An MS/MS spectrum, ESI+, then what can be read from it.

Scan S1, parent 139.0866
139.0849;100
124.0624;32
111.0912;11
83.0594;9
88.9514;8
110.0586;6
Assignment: Ion C7H11N2O+, likely [M+H]+ of C7H10N2O; structure open. Confidence 0.98. Elutes at 78 s.
Annotated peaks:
  m/z 139.0849 precursor
  m/z 124.0624 C6H8N2O+•
  m/z 111.0912 C6H11N2+
  m/z 110.0586 C6H8NO+
  m/z 83.0594 C4H7N2+
Possible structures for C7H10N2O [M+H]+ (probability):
  2-ethyl-3-methoxypyrazine, CCc1nccnc1OC (0.30)
  2,4-Diaminoanisole, COc1ccc(N)cc1N (0.23)
  1,3-dimethyl-2,5-dimethylideneimidazolidin-4-one, C=c1c(=O)n(C)c(=C)n1C (0.08)
  3-Methoxy-2,5-dimethylpyrazine, COc1nc(C)cnc1C (0.03)
  not listed (0.36)

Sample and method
Species: Homo sapiens
Mass spectrometer: maXis
Run details: material: feces; clinical group: healthy; extract: methanol-water (1:1); method: reverse phase C18, ESI positive, maXis II
Study: twin study
Keywords: fecal, NAFLD, twins
